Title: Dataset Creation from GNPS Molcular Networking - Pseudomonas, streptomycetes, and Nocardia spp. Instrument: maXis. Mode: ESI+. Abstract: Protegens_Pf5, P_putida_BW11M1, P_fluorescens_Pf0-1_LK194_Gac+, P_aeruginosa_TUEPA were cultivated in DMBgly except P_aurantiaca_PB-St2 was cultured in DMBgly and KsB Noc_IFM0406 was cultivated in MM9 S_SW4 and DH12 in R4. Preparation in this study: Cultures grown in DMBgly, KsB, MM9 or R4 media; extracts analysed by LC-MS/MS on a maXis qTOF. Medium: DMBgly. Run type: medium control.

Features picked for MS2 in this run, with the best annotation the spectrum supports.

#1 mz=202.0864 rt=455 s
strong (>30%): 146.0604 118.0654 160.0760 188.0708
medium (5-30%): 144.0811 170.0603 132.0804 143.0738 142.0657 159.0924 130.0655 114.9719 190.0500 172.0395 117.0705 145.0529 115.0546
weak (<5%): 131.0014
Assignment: Ion formula probably C12H12NO2+.
Peaks:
188.0708: C11H10NO2+ loss of CH2
172.0395: C10H6NO2+ loss of C2H6
170.0603: C11H8NO+ loss of CH4O
160.0760: C10H10NO+ loss of C2H2O
146.0604: C9H8NO+ loss of C3H4O
144.0811: C10H10N+ loss of C2H2O2
143.0738: C10H9N+•
142.0657: C10H8N+ loss of C2H4O2
132.0804: C9H10N+ loss of C3H2O2
130.0655: C9H8N+ loss of C3H4O2
118.0654: C8H8N+ loss of C4H4O2
117.0705: C9H9+ loss of C3H3NO2
115.0546: C9H7+ loss of C3H5NO2

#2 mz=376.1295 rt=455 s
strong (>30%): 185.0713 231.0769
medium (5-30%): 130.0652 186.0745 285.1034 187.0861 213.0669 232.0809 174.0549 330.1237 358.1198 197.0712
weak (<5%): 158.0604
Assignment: Ion C21H18N3O4+, likely [M+H]+ of C21H17N3O4; structure open.
Peaks:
358.1198: C21H16N3O3+ loss of H2O
330.1237: C20H16N3O2+ loss of CH2O2
285.1034: C19H13N2O+ loss of C2H5NO3
231.0769: C12H11N2O3+
213.0669: C12H9N2O2+
197.0712: C12H9N2O+
187.0861: C11H11N2O+
185.0713: C11H9N2O+
174.0549: C10H8NO2+
158.0604: C10H8NO+
130.0652: C9H8N+

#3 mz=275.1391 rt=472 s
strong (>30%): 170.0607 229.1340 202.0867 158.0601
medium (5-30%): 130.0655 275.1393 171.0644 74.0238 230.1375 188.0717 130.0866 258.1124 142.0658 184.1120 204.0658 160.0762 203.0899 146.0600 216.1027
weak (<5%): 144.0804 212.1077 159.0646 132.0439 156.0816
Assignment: Ion C15H19N2O3+, likely [M+H]+ of C15H18N2O3; structure open.
Peaks:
275.1393: C15H19N2O3+ (precursor)
258.1124: C15H16NO3+ loss of NH3
229.1340: C14H17N2O+ loss of CH2O2
216.1027: C13H14NO2+ loss of C2H5NO
212.1077: C14H14NO+ loss of CH5NO2
204.0658: C11H10NO3+ loss of C4H9N
202.0867: C12H12NO2+ loss of C3H7NO
188.0717: C11H10NO2+ loss of C4H9NO
184.1120: C13H14N+ loss of C2H5NO3
170.0607: C11H8NO+
160.0762: C10H10NO+
158.0601: C10H8NO+
156.0816: C11H10N+
146.0600: C9H8NO+
144.0804: C10H10N+
142.0658: C10H8N+
132.0439: C8H6NO+
130.0866: C6H12NO2+
130.0655: C9H8N+
74.0238: C2H4NO2+

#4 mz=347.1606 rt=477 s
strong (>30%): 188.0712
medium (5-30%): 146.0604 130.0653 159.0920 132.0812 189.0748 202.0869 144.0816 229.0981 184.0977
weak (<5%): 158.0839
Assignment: Level 3: related to the [M+H]+ ion of Trp-C5:0, CCCCC(=O)NC(Cc1c[nH]c2ccccc12)C(=O)O, with +C2H2O2 (+58.0055 Da). 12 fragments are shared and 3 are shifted. That gives C18H22N2O5 ([M+H]+). The formula is firmer than the structure.
Peaks:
202.0869: C12H12NO2+
188.0712: C11H10NO2+
159.0920: C10H11N2+
146.0604: C9H8NO+
144.0816: C10H10N+
132.0812: C9H10N+
130.0653: C9H8N+

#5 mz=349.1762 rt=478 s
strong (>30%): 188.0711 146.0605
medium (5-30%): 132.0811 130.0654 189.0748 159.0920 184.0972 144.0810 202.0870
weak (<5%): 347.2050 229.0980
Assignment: Ion C18H25N2O5+, likely [M+H]+ of C18H24N2O5; structure open. Likely class: Carboxylic acids and derivatives.
Peaks:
229.0980: C13H13N2O2+
202.0870: C12H12NO2+
188.0711: C11H10NO2+
184.0972: C9H14NO3+
159.0920: C10H11N2+
146.0605: C9H8NO+
144.0810: C10H10N+
132.0811: C9H10N+
130.0654: C9H8N+
